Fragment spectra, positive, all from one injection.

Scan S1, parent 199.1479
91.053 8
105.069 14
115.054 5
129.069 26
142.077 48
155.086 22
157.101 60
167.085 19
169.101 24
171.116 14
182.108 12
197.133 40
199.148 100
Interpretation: Composition C15H19+; not identified further. Elutes at 11.1 min.
Peaks: 91.053: C7H7+ | 105.069: C8H9+ loss of C7H10 | 115.054: C9H7+ loss of C6H12 | 129.069: C10H9+ loss of C5H10 | 142.077: C11H10+• | 155.086: C12H11+ loss of C3H8

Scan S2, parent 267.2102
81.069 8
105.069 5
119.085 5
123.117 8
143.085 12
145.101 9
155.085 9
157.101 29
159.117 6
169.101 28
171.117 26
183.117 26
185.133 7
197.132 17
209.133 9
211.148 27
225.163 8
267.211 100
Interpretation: Composition C20H27+; not identified further. Elutes at 11.1 min.
Peaks: 81.069: C6H9+ | 105.069: C8H9+ | 119.085: C9H11+ | 123.117: C9H15+ | 155.085: C12H11+ | 209.133: C16H17+ loss of C4H10 | 225.163: C17H21+ loss of C3H6 | 267.211: precursor

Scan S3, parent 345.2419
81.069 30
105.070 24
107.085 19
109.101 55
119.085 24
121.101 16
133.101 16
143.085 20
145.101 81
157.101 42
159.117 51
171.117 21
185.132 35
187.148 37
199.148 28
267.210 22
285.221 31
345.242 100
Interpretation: Composition C22H33O3+; not identified further. Elutes at 11.1 min.
Peaks: 81.069: C6H9+ | 105.070: C8H9+ | 107.085: C8H11+ | 109.101: C8H13+ | 119.085: C9H11+ | 267.210: C20H27+ loss of C2H6O3 | 285.221: C20H29O+ loss of C2H4O2 | 345.242: precursor

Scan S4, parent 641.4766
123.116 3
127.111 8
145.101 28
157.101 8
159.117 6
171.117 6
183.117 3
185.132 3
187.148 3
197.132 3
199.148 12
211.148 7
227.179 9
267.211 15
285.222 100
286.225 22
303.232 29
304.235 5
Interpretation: Composition C40H65O6+; not identified further. Elutes at 11.2 min.
Peaks: 227.179: C17H23+ | 267.211: C20H27+ | 285.222: C20H29O+ | 303.232: C20H31O2+

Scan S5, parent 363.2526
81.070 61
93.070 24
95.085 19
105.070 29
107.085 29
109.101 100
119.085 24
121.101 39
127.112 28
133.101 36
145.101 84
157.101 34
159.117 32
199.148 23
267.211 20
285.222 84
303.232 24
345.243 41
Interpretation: Composition C22H35O4+; not identified further. Elutes at 11.2 min.
Peaks: 81.070: C6H9+ | 93.070: C7H9+ | 95.085: C7H11+ | 105.070: C8H9+ | 107.085: C8H11+ | 109.101: C8H13+ | 119.085: C9H11+ | 285.222: C20H29O+ loss of C2H6O3 | 303.232: C20H31O2+ loss of C2H4O2 | 345.243: C22H33O3+ loss of H2O

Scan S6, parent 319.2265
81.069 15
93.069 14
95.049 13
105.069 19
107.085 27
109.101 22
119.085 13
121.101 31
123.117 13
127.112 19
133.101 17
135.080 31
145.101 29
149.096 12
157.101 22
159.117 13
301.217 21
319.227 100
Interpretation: Composition C20H31O3+; not identified further. Elutes at 11.2 min.
Peaks: 81.069: C6H9+ | 93.069: C7H9+ | 95.049: C6H7O+ | 105.069: C8H9+ | 107.085: C8H11+ | 109.101: C8H13+ | 119.085: C9H11+ | 123.117: C9H15+ | 135.080: C9H11O+ | 149.096: C10H13O+ | 301.217: C20H29O2+ loss of H2O | 319.227: precursor

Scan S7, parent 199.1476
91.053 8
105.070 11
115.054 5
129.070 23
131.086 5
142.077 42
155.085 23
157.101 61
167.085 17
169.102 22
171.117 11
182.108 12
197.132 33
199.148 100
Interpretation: Composition C15H19+; not identified further. Elutes at 11.2 min.
Peaks: 91.053: C7H7+ | 105.070: C8H9+ loss of C7H10 | 115.054: C9H7+ loss of C6H12 | 129.070: C10H9+ loss of C5H10 | 142.077: C11H10+• | 155.085: C12H11+ loss of C3H8

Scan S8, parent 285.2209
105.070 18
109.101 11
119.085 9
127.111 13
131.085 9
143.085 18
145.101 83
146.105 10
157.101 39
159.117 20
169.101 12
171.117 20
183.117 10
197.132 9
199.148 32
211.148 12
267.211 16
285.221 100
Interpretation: Composition C20H29O+; not identified further. Possibly an in-source product of S3. Elutes at 11.2 min.
Peaks: 105.070: C8H9+ | 109.101: C8H13+ | 119.085: C9H11+ | 267.211: C20H27+ loss of H2O | 285.221: precursor

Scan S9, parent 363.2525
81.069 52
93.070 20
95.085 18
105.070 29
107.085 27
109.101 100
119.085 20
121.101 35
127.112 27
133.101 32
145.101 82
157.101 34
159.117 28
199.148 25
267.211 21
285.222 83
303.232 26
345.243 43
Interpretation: Composition C22H35O4+; not identified further. Elutes at 11.2 min.
Peaks: 81.069: C6H9+ | 93.070: C7H9+ | 95.085: C7H11+ | 105.070: C8H9+ | 107.085: C8H11+ | 109.101: C8H13+ | 119.085: C9H11+ | 267.211: C20H27+ loss of C2H8O4 | 285.222: C20H29O+ loss of C2H6O3 | 303.232: C20H31O2+ loss of C2H4O2 | 345.243: C22H33O3+ loss of H2O

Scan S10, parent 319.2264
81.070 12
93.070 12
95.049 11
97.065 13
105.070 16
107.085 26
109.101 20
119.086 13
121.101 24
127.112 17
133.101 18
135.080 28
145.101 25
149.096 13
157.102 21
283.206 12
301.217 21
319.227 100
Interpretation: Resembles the [M+H-2H2O]+ spectrum of FA 18:2;O3 (m/z 293.2111); the precursor differs by +C2H2. Ion formula C20H31O3+. The link is tentative. Elutes at 11.2 min.
Peaks: 81.070: C6H9+ | 93.070: C7H9+ | 95.049: C6H7O+ | 97.065: C6H9O+ | 105.070: C8H9+ | 107.085: C8H11+ | 109.101: C8H13+ | 119.086: C9H11+ | 135.080: C9H11O+ | 149.096: C10H13O+ | 283.206: C20H27O+ loss of 2 H2O | 301.217: C20H29O2+ loss of H2O | 319.227: precursor

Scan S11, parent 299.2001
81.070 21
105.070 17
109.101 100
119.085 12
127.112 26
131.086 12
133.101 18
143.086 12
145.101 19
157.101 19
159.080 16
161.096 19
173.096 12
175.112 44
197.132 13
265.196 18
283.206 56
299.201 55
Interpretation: Composition C20H27O2+; not identified further. Elutes at 11.2 min.
Peaks: 81.070: C6H9+ | 105.070: C8H9+ | 109.101: C8H13+ | 119.085: C9H11+ | 159.080: C11H11O+ | 161.096: C11H13O+ | 173.096: C12H13O+ | 175.112: C12H15O+ | 299.201: precursor

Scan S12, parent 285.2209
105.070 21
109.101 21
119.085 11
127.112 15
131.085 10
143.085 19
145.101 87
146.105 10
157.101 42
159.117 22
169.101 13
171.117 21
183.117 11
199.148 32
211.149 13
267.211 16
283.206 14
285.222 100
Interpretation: Composition C20H29O+; not identified further. Elutes at 11.2 min.
Peaks: 105.070: C8H9+ | 109.101: C8H13+ | 119.085: C9H11+ | 267.211: C20H27+ loss of H2O | 285.222: precursor

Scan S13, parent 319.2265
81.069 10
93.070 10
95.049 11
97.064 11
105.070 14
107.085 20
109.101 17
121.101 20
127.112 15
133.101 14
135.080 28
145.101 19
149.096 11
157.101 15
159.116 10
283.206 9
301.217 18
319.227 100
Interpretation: Composition C20H31O3+; not identified further. Elutes at 11.2 min.
Peaks: 81.069: C6H9+ | 93.070: C7H9+ | 95.049: C6H7O+ | 97.064: C6H9O+ | 105.070: C8H9+ | 107.085: C8H11+ | 109.101: C8H13+ | 135.080: C9H11O+ | 149.096: C10H13O+ | 283.206: C20H27O+ loss of 2 H2O | 301.217: C20H29O2+ loss of H2O | 319.227: precursor

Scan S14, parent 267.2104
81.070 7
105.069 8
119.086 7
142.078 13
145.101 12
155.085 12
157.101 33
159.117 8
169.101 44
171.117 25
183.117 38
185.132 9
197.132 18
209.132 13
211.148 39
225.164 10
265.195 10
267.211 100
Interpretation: Composition C20H27+; not identified further. Elutes at 11.2 min.
Peaks: 81.070: C6H9+ | 105.069: C8H9+ | 119.086: C9H11+ | 142.078: C11H10+• | 155.085: C12H11+ | 209.132: C16H17+ loss of C4H10 | 225.164: C17H21+ loss of C3H6 | 267.211: precursor

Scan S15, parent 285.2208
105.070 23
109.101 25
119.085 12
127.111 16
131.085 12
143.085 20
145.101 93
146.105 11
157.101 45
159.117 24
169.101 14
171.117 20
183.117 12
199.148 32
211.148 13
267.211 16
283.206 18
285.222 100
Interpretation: Composition C20H29O+; not identified further. Elutes at 11.2 min.
Peaks: 105.070: C8H9+ | 109.101: C8H13+ | 119.085: C9H11+ | 267.211: C20H27+ loss of H2O | 285.222: precursor

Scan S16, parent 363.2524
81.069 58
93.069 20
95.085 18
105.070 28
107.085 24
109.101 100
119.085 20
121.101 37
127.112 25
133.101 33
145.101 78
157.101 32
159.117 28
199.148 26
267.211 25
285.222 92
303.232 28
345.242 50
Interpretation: Composition C22H35O4+; not identified further. Elutes at 11.2 min.
Peaks: 81.069: C6H9+ | 93.069: C7H9+ | 95.085: C7H11+ | 105.070: C8H9+ | 107.085: C8H11+ | 109.101: C8H13+ | 119.085: C9H11+ | 267.211: C20H27+ loss of C2H8O4 | 285.222: C20H29O+ loss of C2H6O3 | 303.232: C20H31O2+ loss of C2H4O2 | 345.242: C22H33O3+ loss of H2O

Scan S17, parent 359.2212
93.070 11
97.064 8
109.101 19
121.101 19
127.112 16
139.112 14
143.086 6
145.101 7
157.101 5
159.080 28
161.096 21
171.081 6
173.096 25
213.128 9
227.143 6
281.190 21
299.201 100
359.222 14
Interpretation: Composition C22H31O4+; not identified further. Elutes at 11.2 min.
Peaks: 93.070: C7H9+ | 97.064: C6H9O+ | 109.101: C8H13+ | 139.112: C9H15O+ | 159.080: C11H11O+ | 161.096: C11H13O+ | 171.081: C12H11O+ | 173.096: C12H13O+ | 213.128: C15H17O+ | 227.143: C16H19O+ | 281.190: C20H25O+ loss of C2H6O3 | 299.201: C20H27O2+ loss of C2H4O2 | 359.222: precursor

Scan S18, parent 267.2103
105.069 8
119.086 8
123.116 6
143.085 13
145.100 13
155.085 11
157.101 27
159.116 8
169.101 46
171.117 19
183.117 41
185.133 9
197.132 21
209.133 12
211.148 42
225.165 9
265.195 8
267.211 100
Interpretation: Composition C20H27+; not identified further. Elutes at 11.2 min.
Peaks: 105.069: C8H9+ | 119.086: C9H11+ | 123.116: C9H15+ | 155.085: C12H11+ | 209.133: C16H17+ loss of C4H10 | 267.211: precursor

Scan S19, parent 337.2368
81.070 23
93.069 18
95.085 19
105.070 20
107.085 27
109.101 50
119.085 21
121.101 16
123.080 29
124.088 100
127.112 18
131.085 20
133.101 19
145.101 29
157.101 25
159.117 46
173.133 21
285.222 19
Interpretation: Composition C20H33O4+; not identified further. Elutes at 11.2 min.
Peaks: 81.070: C6H9+ | 93.069: C7H9+ | 95.085: C7H11+ | 105.070: C8H9+ | 107.085: C8H11+ | 109.101: C8H13+ | 119.085: C9H11+ | 123.080: C8H11O+

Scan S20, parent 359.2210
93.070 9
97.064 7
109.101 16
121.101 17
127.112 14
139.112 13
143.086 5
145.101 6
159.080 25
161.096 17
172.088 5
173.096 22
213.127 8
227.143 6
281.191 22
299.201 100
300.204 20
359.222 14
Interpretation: Composition C22H31O4+; not identified further. Elutes at 11.3 min.
Peaks: 93.070: C7H9+ | 97.064: C6H9O+ | 109.101: C8H13+ | 139.112: C9H15O+ | 159.080: C11H11O+ | 161.096: C11H13O+ | 173.096: C12H13O+ | 213.127: C15H17O+ | 227.143: C16H19O+ | 281.191: C20H25O+ loss of C2H6O3 | 299.201: C20H27O2+ loss of C2H4O2 | 359.222: precursor

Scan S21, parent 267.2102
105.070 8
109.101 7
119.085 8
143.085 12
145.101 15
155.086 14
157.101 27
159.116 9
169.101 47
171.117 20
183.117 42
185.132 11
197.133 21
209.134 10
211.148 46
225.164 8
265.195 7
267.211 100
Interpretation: Composition C20H27+; not identified further. Elutes at 11.3 min.
Peaks: 105.070: C8H9+ | 109.101: C8H13+ | 119.085: C9H11+ | 155.086: C12H11+ | 225.164: C17H21+ loss of C3H6 | 267.211: precursor

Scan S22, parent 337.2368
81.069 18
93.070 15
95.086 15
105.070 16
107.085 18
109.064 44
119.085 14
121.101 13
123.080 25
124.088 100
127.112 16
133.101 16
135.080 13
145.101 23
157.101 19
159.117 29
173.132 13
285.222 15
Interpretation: Composition C20H33O4+; not identified further. Elutes at 11.3 min.
Peaks: 81.069: C6H9+ | 93.070: C7H9+ | 95.086: C7H11+ | 105.070: C8H9+ | 107.085: C8H11+ | 109.064: C7H9O+ | 119.085: C9H11+ | 123.080: C8H11O+ | 135.080: C9H11O+

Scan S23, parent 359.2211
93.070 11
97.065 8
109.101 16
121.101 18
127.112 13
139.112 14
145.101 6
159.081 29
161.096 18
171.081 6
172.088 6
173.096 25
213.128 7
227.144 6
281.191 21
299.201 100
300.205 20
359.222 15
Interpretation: Composition C22H31O4+; not identified further. Elutes at 11.3 min.
Peaks: 93.070: C7H9+ | 97.065: C6H9O+ | 109.101: C8H13+ | 139.112: C9H15O+ | 159.081: C11H11O+ | 161.096: C11H13O+ | 171.081: C12H11O+ | 173.096: C12H13O+ | 213.128: C15H17O+ | 281.191: C20H25O+ loss of C2H6O3 | 299.201: C20H27O2+ loss of C2H4O2 | 359.222: precursor

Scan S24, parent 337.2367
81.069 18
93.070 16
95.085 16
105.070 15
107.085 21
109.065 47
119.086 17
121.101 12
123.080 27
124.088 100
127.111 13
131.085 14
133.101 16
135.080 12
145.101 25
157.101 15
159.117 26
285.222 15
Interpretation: Composition C20H33O4+; not identified further. Elutes at 11.3 min.
Peaks: 81.069: C6H9+ | 93.070: C7H9+ | 95.085: C7H11+ | 105.070: C8H9+ | 107.085: C8H11+ | 109.065: C7H9O+ | 119.086: C9H11+ | 123.080: C8H11O+ | 135.080: C9H11O+

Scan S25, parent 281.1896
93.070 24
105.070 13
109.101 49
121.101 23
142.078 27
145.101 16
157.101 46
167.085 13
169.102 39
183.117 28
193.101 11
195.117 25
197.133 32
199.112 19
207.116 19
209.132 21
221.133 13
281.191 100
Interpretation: Composition C20H25O+; not identified further. Elutes at 11.3 min.
Peaks: 93.070: C7H9+ | 105.070: C8H9+ | 109.101: C8H13+ | 142.078: C11H10+• | 167.085: C13H11+ | 193.101: C15H13+ loss of C5H12O | 199.112: C14H15O+ loss of C6H10 | 207.116: C16H15+ loss of C4H10O | 209.132: C16H17+ loss of C4H8O | 221.133: C17H17+ loss of C3H8O | 281.191: precursor

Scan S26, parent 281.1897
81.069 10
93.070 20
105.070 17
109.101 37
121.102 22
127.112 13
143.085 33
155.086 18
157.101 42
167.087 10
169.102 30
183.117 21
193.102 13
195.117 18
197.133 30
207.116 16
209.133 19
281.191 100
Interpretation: Composition C20H25O+; not identified further. Elutes at 11.3 min.
Peaks: 81.069: C6H9+ | 93.070: C7H9+ | 105.070: C8H9+ | 109.101: C8H13+ | 155.086: C12H11+ | 193.102: C15H13+ loss of C5H12O | 207.116: C16H15+ loss of C4H10O | 209.133: C16H17+ loss of C4H8O | 281.191: precursor

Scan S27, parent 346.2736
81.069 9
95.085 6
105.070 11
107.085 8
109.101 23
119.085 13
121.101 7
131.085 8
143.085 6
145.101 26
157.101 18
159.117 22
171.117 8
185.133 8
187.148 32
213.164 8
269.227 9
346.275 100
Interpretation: Composition C22H36NO2+; not identified further. Elutes at 11.4 min.
Peaks: 81.069: C6H9+ | 95.085: C7H11+ | 105.070: C8H9+ | 107.085: C8H11+ | 109.101: C8H13+ | 119.085: C9H11+ | 213.164: C16H21+ | 269.227: C20H29+ loss of C2H7NO2 | 346.275: precursor

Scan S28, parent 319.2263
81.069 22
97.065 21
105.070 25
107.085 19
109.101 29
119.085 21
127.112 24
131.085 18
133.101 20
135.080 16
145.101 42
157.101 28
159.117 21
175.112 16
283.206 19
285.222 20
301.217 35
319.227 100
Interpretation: Composition C20H31O3+; not identified further. Elutes at 11.4 min.
Peaks: 81.069: C6H9+ | 97.065: C6H9O+ | 105.070: C8H9+ | 107.085: C8H11+ | 109.101: C8H13+ | 119.085: C9H11+ | 135.080: C9H11O+ | 175.112: C12H15O+ | 283.206: C20H27O+ loss of 2 H2O | 319.227: precursor

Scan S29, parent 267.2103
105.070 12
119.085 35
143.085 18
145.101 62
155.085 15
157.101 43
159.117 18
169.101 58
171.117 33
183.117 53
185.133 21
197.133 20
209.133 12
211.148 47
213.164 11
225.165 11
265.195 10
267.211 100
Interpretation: Composition C20H27+; not identified further. Elutes at 11.4 min.
Peaks: 105.070: C8H9+ | 119.085: C9H11+ | 155.085: C12H11+ | 209.133: C16H17+ loss of C4H10 | 267.211: precursor

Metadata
Organism: Dictyota pinnatifida
Instrument: impact II
Preparation in this study: Organic extracts (MeOH; BuOH and EtOAc fractions of Dichothrix) analyzed by LC-MS/MS on a Bruker impact II.
Dataset: Sea Urchin Feeding studies
Accession: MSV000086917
